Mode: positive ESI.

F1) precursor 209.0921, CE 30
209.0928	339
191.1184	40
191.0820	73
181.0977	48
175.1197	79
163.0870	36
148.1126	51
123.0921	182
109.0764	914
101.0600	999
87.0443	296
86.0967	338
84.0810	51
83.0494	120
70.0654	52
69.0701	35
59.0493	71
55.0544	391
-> Ion C10H13N2O3+, likely [M+H]+ of C10H12N2O3; structure open.
Fragment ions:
55.0544: C4H7+
59.0493: C3H7O+
70.0654: C4H8N+
83.0494: C5H7O+
84.0810: C5H10N+
87.0443: C4H7O2+
101.0600: C5H9O2+
109.0764: C6H9N2+
123.0921: C7H11N2+
181.0977: C9H13N2O2+
191.0820: C10H11N2O2+
209.0928: precursor

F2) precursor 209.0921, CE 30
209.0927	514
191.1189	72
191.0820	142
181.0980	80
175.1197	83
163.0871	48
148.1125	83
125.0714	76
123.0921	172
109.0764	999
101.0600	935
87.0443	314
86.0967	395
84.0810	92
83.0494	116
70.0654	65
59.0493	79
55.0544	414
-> Ion C10H13N2O3+, likely [M+H]+ of C10H12N2O3; structure open.
Fragment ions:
55.0544: C4H7+
59.0493: C3H7O+
70.0654: C4H8N+
83.0494: C5H7O+
84.0810: C5H10N+
87.0443: C4H7O2+
101.0600: C5H9O2+
109.0764: C6H9N2+
123.0921: C7H11N2+
125.0714: C6H9N2O+
163.0871: C9H11N2O+
181.0980: C9H13N2O2+
191.0820: C10H11N2O2+
209.0927: precursor

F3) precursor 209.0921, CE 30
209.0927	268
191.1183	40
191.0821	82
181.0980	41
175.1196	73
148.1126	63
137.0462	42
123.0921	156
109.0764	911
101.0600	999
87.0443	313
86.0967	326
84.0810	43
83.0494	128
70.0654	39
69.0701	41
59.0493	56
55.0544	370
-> Ion C10H13N2O3+, likely [M+H]+ of C10H12N2O3; structure open.
Fragment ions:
55.0544: C4H7+
59.0493: C3H7O+
69.0701: C5H9+
83.0494: C5H7O+
84.0810: C5H10N+
87.0443: C4H7O2+
101.0600: C5H9O2+
109.0764: C6H9N2+
123.0921: C7H11N2+
181.0980: C9H13N2O2+
191.0821: C10H11N2O2+
209.0927: precursor

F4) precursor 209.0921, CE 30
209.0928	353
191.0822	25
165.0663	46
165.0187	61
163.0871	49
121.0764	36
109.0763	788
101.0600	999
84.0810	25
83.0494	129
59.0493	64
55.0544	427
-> Ion C10H13N2O3+, likely [M+H]+ of C10H12N2O3; structure open.
Fragment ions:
55.0544: C4H7+
59.0493: C3H7O+
83.0494: C5H7O+
101.0600: C5H9O2+
109.0763: C6H9N2+
163.0871: C9H11N2O+
165.0663: C8H9N2O2+
209.0928: precursor

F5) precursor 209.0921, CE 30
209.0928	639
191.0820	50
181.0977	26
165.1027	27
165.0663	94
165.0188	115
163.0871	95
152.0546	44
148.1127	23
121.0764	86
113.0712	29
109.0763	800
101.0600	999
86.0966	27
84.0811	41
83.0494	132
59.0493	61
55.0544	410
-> Ion C10H13N2O3+, likely [M+H]+ of C10H12N2O3; structure open.
Fragment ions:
55.0544: C4H7+
59.0493: C3H7O+
83.0494: C5H7O+
84.0811: C5H10N+
101.0600: C5H9O2+
109.0763: C6H9N2+
121.0764: C7H9N2+
163.0871: C9H11N2O+
165.0663: C8H9N2O2+
191.0820: C10H11N2O2+
209.0928: precursor

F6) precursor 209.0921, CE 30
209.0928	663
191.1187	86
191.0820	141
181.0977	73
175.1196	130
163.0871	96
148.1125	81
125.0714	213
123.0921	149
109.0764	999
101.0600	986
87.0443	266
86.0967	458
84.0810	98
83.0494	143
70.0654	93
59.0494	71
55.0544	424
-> Ion C10H13N2O3+, likely [M+H]+ of C10H12N2O3; structure open.
Fragment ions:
55.0544: C4H7+
59.0494: C3H7O+
70.0654: C4H8N+
83.0494: C5H7O+
84.0810: C5H10N+
87.0443: C4H7O2+
101.0600: C5H9O2+
109.0764: C6H9N2+
123.0921: C7H11N2+
125.0714: C6H9N2O+
163.0871: C9H11N2O+
181.0977: C9H13N2O2+
191.0820: C10H11N2O2+
209.0928: precursor

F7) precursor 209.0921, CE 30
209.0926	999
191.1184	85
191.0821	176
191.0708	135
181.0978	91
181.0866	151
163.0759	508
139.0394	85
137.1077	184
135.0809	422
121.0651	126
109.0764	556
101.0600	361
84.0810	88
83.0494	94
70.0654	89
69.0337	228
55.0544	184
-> Best ion formula, uncertain: C10H13N2O3+.
Fragment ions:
55.0544: C4H7+
69.0337: C4H5O+
70.0654: C4H8N+
83.0494: C5H7O+
84.0810: C5H10N+
101.0600: C5H9O2+
109.0764: C6H9N2+
121.0651: C8H9O+
135.0809: C9H11O+
137.1077: C8H13N2+
139.0394: C7H7O3+
181.0978: C9H13N2O2+
191.0821: C10H11N2O2+
209.0926: precursor

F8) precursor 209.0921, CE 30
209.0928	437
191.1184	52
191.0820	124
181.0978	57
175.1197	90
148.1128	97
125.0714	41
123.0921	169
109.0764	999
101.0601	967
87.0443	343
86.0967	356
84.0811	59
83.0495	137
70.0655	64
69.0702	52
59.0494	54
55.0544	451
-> Ion C10H13N2O3+, likely [M+H]+ of C10H12N2O3; structure open.
Fragment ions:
55.0544: C4H7+
59.0494: C3H7O+
69.0702: C5H9+
70.0655: C4H8N+
83.0495: C5H7O+
84.0811: C5H10N+
87.0443: C4H7O2+
101.0601: C5H9O2+
109.0764: C6H9N2+
123.0921: C7H11N2+
125.0714: C6H9N2O+
181.0978: C9H13N2O2+
191.0820: C10H11N2O2+
209.0928: precursor

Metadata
Instrument: Thermo Orbitrap Exploris 480
Material: feces
Extract: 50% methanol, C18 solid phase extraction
Clinical group: healthy control
Sample: condition: Control; chromatography: Reversed phase; CORTECS UPLC T3 (50 x 2.1mm, 1.6um); sample source: Fecal sample
Dataset: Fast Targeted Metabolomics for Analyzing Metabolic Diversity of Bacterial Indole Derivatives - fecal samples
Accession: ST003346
